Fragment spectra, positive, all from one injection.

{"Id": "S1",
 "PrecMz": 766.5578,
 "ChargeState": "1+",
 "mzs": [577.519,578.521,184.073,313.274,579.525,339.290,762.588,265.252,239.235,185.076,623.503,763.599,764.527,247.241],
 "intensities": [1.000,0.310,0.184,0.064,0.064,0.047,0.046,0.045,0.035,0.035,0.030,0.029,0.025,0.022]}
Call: The ion is C40H81NO10P+. Likely class: Glycerophospholipids. Estimated probability 0.99. Retention 12.7 min.
Peaks: 577.519: C37H69O4+; 339.290: C21H39O3+; 313.274: C19H37O3+; 265.252: C18H33O+

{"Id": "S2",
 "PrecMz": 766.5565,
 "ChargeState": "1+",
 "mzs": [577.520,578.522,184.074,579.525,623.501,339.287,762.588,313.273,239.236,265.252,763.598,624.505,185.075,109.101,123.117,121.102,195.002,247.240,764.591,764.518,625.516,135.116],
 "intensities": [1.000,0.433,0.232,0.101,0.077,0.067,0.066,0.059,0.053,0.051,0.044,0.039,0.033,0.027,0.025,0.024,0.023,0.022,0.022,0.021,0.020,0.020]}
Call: The ion is C40H81NO10P+. Likely class: Glycerophospholipids. Estimated probability 0.99. Retention 12.8 min.
Peaks: 623.501: C34H72O7P+; 577.520: C37H69O4+; 339.287: C21H39O3+; 313.273: C19H37O3+; 265.252: C18H33O+; 239.236: C16H31O+

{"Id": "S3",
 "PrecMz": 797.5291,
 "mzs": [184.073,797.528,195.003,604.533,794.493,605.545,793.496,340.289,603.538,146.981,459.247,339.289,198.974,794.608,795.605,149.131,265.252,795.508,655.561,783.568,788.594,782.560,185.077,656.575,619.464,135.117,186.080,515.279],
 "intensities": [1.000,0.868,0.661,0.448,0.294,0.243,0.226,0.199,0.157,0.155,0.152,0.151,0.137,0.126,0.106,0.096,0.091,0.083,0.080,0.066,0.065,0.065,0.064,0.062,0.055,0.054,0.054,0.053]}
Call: Unassigned. Retention 12.8 min.

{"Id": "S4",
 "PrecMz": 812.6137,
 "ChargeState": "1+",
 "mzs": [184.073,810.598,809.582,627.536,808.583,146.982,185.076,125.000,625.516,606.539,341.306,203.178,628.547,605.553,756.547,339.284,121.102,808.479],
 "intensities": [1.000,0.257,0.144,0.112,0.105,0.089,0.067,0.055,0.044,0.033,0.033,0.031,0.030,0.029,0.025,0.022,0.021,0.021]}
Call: C46H87NO8P+; most likely C46H86NO8P as [M+H]+. No structure assigned. Likely class: Glycerophospholipids. Estimated probability 0.95. Retention 12.8 min.
Peaks: 627.536: C41H71O4+; 625.516: C34H74O7P+

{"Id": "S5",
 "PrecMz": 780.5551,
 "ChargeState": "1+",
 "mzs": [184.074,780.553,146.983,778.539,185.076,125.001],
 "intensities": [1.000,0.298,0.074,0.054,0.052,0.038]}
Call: C44H79NO8P+; most likely C44H78NO8P as [M+H]+. No structure assigned. Likely class: Glycerophospholipids. Estimated probability 0.98. Retention 12.8 min.

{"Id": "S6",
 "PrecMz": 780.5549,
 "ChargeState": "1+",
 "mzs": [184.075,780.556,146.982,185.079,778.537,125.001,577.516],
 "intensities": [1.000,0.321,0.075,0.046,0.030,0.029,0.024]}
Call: C44H79NO8P+; most likely C44H78NO8P as [M+H]+. No structure assigned. Likely class: Glycerophospholipids. Estimated probability 0.98. Retention 12.9 min.

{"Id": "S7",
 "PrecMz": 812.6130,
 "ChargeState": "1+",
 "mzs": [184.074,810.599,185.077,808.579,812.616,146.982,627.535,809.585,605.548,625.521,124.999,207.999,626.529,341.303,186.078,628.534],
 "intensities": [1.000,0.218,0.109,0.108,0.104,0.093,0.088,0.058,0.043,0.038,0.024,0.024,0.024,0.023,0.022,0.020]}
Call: C46H87NO8P+; most likely C46H86NO8P as [M+H]+. No structure assigned. Likely class: Glycerophospholipids. Estimated probability 0.96. Retention 12.9 min.
Peaks: 812.616: C46H87NO8P+ precursor; 627.535: C41H71O4+

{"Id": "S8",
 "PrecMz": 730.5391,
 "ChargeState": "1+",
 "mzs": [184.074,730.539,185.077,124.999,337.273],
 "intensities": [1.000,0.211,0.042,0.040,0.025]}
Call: Lipid: PC 32:2 (C40H76NO8P, [M+H]+). Retention 12.9 min.

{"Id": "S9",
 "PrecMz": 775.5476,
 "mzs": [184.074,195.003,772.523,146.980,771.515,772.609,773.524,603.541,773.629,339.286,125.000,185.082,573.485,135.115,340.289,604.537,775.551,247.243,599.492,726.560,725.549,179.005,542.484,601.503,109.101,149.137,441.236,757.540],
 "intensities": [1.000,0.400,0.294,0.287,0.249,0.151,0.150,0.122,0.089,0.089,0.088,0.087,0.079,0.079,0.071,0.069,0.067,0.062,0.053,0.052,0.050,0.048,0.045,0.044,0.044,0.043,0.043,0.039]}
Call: No annotation. Retention 13.0 min.

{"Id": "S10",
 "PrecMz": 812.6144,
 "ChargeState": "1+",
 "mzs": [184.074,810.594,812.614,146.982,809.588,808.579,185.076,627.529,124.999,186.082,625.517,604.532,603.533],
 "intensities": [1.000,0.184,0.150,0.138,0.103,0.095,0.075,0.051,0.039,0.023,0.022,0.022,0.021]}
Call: C46H87NO8P+; most likely C46H86NO8P as [M+H]+. No structure assigned. Likely class: Glycerophospholipids. Estimated probability 0.97. Retention 13.0 min.
Peaks: 812.614: C46H87NO8P+ precursor; 627.529: C41H71O4+

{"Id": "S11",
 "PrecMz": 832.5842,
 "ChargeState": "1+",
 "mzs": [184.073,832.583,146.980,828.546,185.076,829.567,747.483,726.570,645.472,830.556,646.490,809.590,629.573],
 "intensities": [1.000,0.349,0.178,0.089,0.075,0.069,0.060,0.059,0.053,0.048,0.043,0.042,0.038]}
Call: C48H83NO8P+; most likely C48H82NO8P as [M+H]+. No structure assigned. Likely class: Glycerophospholipids. Estimated probability 0.94. Retention 13.0 min.
Peaks: 832.583: C48H83NO8P+ precursor; 646.490: C39H69NO4P+

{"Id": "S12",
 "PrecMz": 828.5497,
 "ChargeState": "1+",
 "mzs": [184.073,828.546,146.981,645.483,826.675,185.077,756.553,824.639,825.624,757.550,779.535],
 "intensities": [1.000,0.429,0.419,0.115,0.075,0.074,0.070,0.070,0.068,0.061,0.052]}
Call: The ion is C46H80NNaO8P+. Likely class: Glycerophospholipids. This ion alone may not settle the call. Estimated probability 0.94. Retention 13.0 min.

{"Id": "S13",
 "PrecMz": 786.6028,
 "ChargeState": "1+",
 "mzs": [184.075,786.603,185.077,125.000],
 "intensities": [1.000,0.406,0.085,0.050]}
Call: phosphatidylcholine; PC 36:2; C44H84NO8P; [M+H]+. Retention 13.0 min.

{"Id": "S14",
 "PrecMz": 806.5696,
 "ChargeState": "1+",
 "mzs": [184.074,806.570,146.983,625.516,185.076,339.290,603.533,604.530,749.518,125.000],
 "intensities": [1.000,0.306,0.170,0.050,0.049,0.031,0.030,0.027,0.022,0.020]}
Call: C46H81NO8P+; most likely C46H80NO8P as [M+H]+. No structure assigned. Likely class: Glycerophospholipids. Estimated probability 0.90. Retention 13.0 min.

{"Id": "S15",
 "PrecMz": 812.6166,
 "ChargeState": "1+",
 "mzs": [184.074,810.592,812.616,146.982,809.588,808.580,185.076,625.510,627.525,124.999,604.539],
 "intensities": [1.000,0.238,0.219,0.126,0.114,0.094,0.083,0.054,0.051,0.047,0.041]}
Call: C46H87NO8P+; most likely C46H86NO8P as [M+H]+. No structure assigned. Likely class: Glycerophospholipids. Estimated probability 0.96. Retention 13.0 min.
Peaks: 812.616: C46H87NO8P+ precursor; 604.539: C35H75NO4P+

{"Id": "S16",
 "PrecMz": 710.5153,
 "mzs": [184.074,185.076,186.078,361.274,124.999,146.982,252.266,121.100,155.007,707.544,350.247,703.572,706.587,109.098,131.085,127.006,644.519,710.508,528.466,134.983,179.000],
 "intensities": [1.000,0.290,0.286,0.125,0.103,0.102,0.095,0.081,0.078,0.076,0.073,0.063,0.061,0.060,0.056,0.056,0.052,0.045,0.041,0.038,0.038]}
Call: No annotation. Retention 13.1 min.

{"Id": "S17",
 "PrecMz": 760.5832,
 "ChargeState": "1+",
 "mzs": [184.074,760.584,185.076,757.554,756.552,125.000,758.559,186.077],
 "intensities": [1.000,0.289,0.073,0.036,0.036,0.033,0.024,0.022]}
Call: Fragments are those of a phosphatidylcholine. Mass fits PC 34:1, C42H82NO8P, as [M+H]+. Retention 13.1 min.

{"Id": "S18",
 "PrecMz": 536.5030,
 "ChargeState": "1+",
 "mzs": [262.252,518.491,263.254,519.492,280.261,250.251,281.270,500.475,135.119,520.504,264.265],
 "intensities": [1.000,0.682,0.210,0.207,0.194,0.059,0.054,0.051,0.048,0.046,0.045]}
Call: C34H66NO3+; most likely C34H65NO3 as [M+H]+. No structure assigned. Likely class: Sphingolipids. Estimated probability 1.00. Retention 13.1 min.
Peaks: 518.491: C34H64NO2+ loss of H2O; 280.261: C18H34NO+; 262.252: C18H32N+; 250.251: C17H32N+

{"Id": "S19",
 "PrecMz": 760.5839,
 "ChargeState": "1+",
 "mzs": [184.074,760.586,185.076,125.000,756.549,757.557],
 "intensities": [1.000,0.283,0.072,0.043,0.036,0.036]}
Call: phosphatidylcholine; PC 34:1; C42H82NO8P; [M+H]+. Retention 13.2 min.

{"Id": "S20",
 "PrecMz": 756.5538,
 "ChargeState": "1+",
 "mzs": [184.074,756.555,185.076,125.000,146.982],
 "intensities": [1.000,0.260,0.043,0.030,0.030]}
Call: C42H79NO8P+; most likely C42H78NO8P as [M+H]+. No structure assigned. Likely class: Glycerophospholipids. Estimated probability 0.98. Retention 13.2 min.

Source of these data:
Sample origin: Homo sapiens
Mass spectrometer: maXis
Study design: Explanted lungs from three cystic fibrosis patients were sectioned and the tissue pieces extracted for untargeted LC-MS/MS metabolomics. The aim was to map the chemical environments, including drugs and microbial metabolites, within and between lungs.
Preparation in this study: Tissue sections extracted with ethyl acetate:methanol:water 2:2:1 (1 ml/g), dried, analysed by LC-MS/MS on a maXis high-resolution QTOF.
Clinical group: cystic fibrosis
Extract: ethyl acetate:methanol:water 2:2:1
Material: lung tissue
Title: Cystic Fibrosis Human lung tissue
